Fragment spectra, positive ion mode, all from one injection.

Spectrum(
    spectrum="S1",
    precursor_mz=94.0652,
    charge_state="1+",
    peak_list={94.0653: 1.000, 66.0466: 0.104, 53.0388: (0.014, "C4H5+ (C2H3N lost)"), 65.0387: (0.014, "C5H5+ (CH3N lost)"), 92.0578: 0.012, 77.0387: (0.006, "C6H5+ (NH3 lost)"), 67.0544: (0.006, "C5H7+ (HCN lost)"), 57.9350: 0.005}
)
Composition C6H8N+; not identified further. Likely class: Benzene and substituted derivatives. Eluted at 9.5 min.

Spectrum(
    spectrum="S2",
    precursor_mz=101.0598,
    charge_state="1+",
    peak_list={55.0545: (1.000, "C4H7+ (CH2O2 lost)"), 59.0494: (0.465, "C3H7O+ (C2H2O lost)"), 83.0493: (0.190, "C5H7O+ (H2O lost)"), 58.0291: 0.088, 70.0370: 0.061, 69.0335: (0.040, "C4H5O+ (CH4O lost)")}
)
Likely formula C5H8O2 ([M+H]+, ion C5H9O2+). Eluted at 9.7 min.
Candidates for C5H8O2 [M+H]+, with the chance of each: 13% 5-valerolactone, O=C1CCCCO1; 7% Gamma-Valerolactone, CC1CCC(=O)O1; 5% Glutaraldehyde, O=CCCCC=O; 4% Acetylacetone, CC(=O)CC(C)=O; 71% none of these

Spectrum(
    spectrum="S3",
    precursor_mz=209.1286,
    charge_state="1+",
    peak_list={209.1286: (1.000, "C11H17N2O2+ (precursor)"), 192.1021: (0.619, "C11H14NO2+ (NH3 lost)"), 164.1073: (0.307, "C10H14NO+ (CH3NO lost)"), 86.0602: (0.257, "C4H8NO+"), 124.0760: (0.247, "C7H10NO+ (C4H7NO lost)"), 81.0701: (0.075, "C6H9+"), 163.0757: (0.057, "C10H11O2+ (CH6N2 lost)"), 135.0806: (0.055, "C9H11O+ (C2H6N2O lost)"), 107.0491: (0.026, "C7H7O+")}
)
Composition C11H17N2O2+; not identified further. Eluted at 9.8 min.

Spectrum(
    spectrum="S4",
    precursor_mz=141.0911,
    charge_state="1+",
    peak_list={95.0857: (1.000, "C7H11+ (CH2O2 lost)"), 141.0913: (0.832, "C8H13O2+ (precursor)"), 95.0492: (0.648, "C6H7O+ (C2H6O lost)"), 71.0493: (0.450, "C4H7O+ (C4H6O lost)"), 71.0858: (0.403, "C5H11+ (C3H2O2 lost)"), 81.0702: (0.390, "C6H9+ (C2H4O2 lost)"), 123.0809: (0.386, "C8H11O+ (H2O lost)"), 97.0651: (0.300, "C6H9O+ (C2H4O lost)"), 85.0650: (0.294, "C5H9O+ (C3H4O lost)"), 123.0445: 0.287, 126.0316: 0.286, 67.0545: (0.280, "C5H7+ (C3H6O2 lost)"), 57.0703: (0.265, "C4H9+ (C4H4O2 lost)"), 99.0807: (0.246, "C6H11O+ (C2H2O lost)"), 113.0601: (0.180, "C6H9O2+ (C2H4 lost)"), 99.0445: (0.168, "C5H7O2+ (C3H6 lost)"), 55.0547: (0.122, "C4H7+ (C4H6O2 lost)"), 81.0336: (0.113, "C5H5O+ (C3H8O lost)"), 85.0287: (0.103, "C4H5O2+ (C4H8 lost)"), 79.0546: (0.085, "C6H7+ (C2H6O2 lost)"), 81.0678: 0.083, 74.9533: 0.083}
)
Composition C8H13O2+; not identified further. Eluted at 9.8 min.

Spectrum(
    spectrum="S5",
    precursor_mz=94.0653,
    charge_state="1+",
    peak_list={94.0653: (1.000, "C6H8N+ (precursor)"), 66.0466: 0.101, 92.0577: 0.016, 53.0389: (0.014, "C4H5+ (C2H3N lost)"), 65.0388: (0.014, "C5H5+ (CH3N lost)"), 77.0387: (0.007, "C6H5+ (NH3 lost)"), 67.0544: (0.007, "C5H7+ (HCN lost)")}
)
Composition C6H8N+; not identified further. Likely class: Benzene and substituted derivatives. Eluted at 9.9 min.

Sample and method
Acquired on: Q Exactive HF
Method: LC-HRMS Q Exactive HF, positive mode
Setting: river, Luxembourg monitoring
Material: river surface water
Extract: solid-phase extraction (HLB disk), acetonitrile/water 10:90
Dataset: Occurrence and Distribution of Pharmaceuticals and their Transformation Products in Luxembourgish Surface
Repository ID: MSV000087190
